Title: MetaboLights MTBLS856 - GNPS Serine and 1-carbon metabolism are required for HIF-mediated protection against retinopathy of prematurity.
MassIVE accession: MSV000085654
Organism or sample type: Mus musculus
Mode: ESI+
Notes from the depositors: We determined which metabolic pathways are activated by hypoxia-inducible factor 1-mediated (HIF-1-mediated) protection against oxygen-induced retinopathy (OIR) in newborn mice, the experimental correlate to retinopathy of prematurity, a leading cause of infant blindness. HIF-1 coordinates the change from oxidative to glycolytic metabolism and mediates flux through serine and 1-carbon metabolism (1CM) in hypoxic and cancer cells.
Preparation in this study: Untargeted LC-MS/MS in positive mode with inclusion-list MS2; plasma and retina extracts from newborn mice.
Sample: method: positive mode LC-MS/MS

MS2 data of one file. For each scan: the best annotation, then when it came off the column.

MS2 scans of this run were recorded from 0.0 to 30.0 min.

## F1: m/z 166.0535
56.050: 280 <C3H6N+ loss of C2H6O3S>, 74.024: 999 <C2H4NO2+ loss of C3H8OS>, 75.026: 192, 84.960: 178, 102.055: 207 <C4H8NO2+ loss of CH4OS>,
124.087: 59, 149.027: 137 <C5H9O3S+ loss of NH3>, 166.053: 45 <C5H12NO3S+ precursor>
Interpretation: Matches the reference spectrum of Methionine sulfoxide. Formula C5H11NO3S, ion [M+H]+, structure CS(=O)CCC(N)C(=O)O. Elutes at 10.5 min.

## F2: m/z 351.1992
70.065: 201 <C4H8N+>, 113.071: 275 <C5H9N2O+>, 114.055: 36, 115.087: 115 <C5H11N2O+>, 116.070: 58 <C5H10NO2+>,
159.076: 999 <C6H11N2O3+ loss of C6H16N4O3>, 176.103: 90 <C6H14N3O3+ loss of C6H13N3O3>
Interpretation: Composition C12H27N6O6+; not identified further. Confidence 1.00. Elutes at 11.4 min.
Ranked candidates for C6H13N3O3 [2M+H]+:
Citrulline, NC(=O)NCCCC(N)C(=O)O: 30%
something else: 70%

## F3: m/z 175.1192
60.056: 497, 70.065: 999 <C4H8N+ loss of C2H7N3O2>, 72.081: 74 <C4H10N+ loss of C2H5N3O2>, 86.006: 34, 88.022: 331,
112.087: 71 <C5H10N3+ loss of CH5NO2>, 116.071: 495 <C5H10NO2+ loss of CH5N3>, 130.032: 272, 130.097: 195 <C5H12N3O+ loss of CH3NO>, 132.081: 53,
133.927: 36, 151.939: 48, 158.092: 127 <C6H12N3O2+ loss of NH3>, 175.118: 240 <C6H15N4O2+ precursor>
Interpretation: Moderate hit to Arginine, N=C(N)NCCCC(N)C(=O)O; C6H14N4O2 as [M+H]+. The formula is firmer than the structure. Elutes at 19.3 min.

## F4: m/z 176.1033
70.065: 883 <C4H8N+ loss of C2H6N2O3>, 71.049: 38, 88.022: 157, 113.071: 999 <C5H9N2O+ loss of CH5NO2>, 114.055: 176 <C5H8NO2+ loss of CH6N2O>,
115.087: 202 <C5H11N2O+ loss of CH3NO2>, 116.071: 161 <C5H10NO2+ loss of CH4N2O>, 130.032: 109, 130.098: 97 <C5H12N3O+ loss of CH2O2>, 141.066: 30 <C6H9N2O2+ loss of H2O + NH3>,
159.077: 646 <C6H11N2O3+ loss of NH3>, 176.103: 79 <C6H14N3O3+ precursor>
Interpretation: Neutral formula C6H13N3O3 ([M+H]+); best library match Citrulline, SMILES C(CCC(N)C(=O)O)NC(N)=O. Elutes at 11.2 min.

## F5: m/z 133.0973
70.065: 999 <C4H8N+ loss of CH5NO2>, 88.022: 68, 116.070: 404 <C5H10NO2+ loss of NH3>
Interpretation: Ion C5H13N2O2+, likely [M+H]+ of C5H12N2O2; structure open. Confidence 0.95. Elutes at 19.6 min.
Ranked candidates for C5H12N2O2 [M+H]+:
Ornithine, NCCCC(N)C(=O)O: 23%
something else: 77%

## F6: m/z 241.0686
57.034: 41 <C3H5O+ loss of C6H9NaO5>, 74.006: 133, 76.022: 38, 84.044: 66, 91.054: 999 <C7H7+ loss of C2H7NaO6>,
92.058: 120, 102.055: 50, 120.011: 138, 122.027: 36, 159.065: 150 <C7H11O4+ loss of C2H3NaO2>,
181.046: 67 <C7H10NaO4+ loss of C2H4O2>, 212.978: 53
Interpretation: Ion C9H14NaO6+, likely [M+Na]+ of C9H14O6; structure open. Another ion of the same compound would help confirm this. Confidence 0.92. Elutes at 14.7 min.

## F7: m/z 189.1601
60.081: 281 <C3H10N+ protonated trimethylamine>, 84.081: 999 <C5H10N+ loss of C4H11NO2>, 130.086: 518 <C6H12NO2+ loss of C3H9N>, 144.138: 41 <C8H18NO+ loss of CH3NO>, 189.160: 102 <C9H21N2O2+ precursor>
Interpretation: [M+H]+, C9H20N2O2, C[N+](C)(C)CCCCC(N)C(=O)[O-], Nepsilon,nepsilon,nepsilon-trimethyllysine [level 2]. Elutes at 20.8 min.

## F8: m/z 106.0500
60.045: 999 <C2H6NO+ loss of CH2O2>, 60.081: 93, 61.084: 102, 88.039: 131 <C3H6NO2+ loss of H2O>, 106.050: 37 <C3H8NO3+ precursor>
Interpretation: Composition C3H8NO3+; not identified further. May be an in-source fragment. Confidence 1.00. Elutes at 10.8 min.

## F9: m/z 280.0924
86.096: 267 <C5H12N+ loss of C3H8NaO6P>, 104.107: 836 <C5H14NO+ choline>, 149.024: 34, 221.019: 999 <C5H11NaO6P+ loss of C3H9N>
Interpretation: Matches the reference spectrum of Glycero-3-phosphocholine. Formula C8H20NO6P, ion [M+Na]+, structure C[N+](C)(C)CCOP(=O)([O-])OCC(O)CO. Elutes at 12.6 min.

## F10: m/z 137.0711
92.049: 6 <C6H6N+ loss of CH3NO>, 94.065: 133 <C6H8N+ loss of HNCO>, 109.010: 20, 110.060: 58 <C6H8NO+ loss of HCN>, 137.071: 999 <C7H9N2O+ precursor>
Interpretation: Composition C7H9N2O+; not identified further. Class: Pyridines and derivatives. Confidence 1.00. Elutes at 10.5 min.
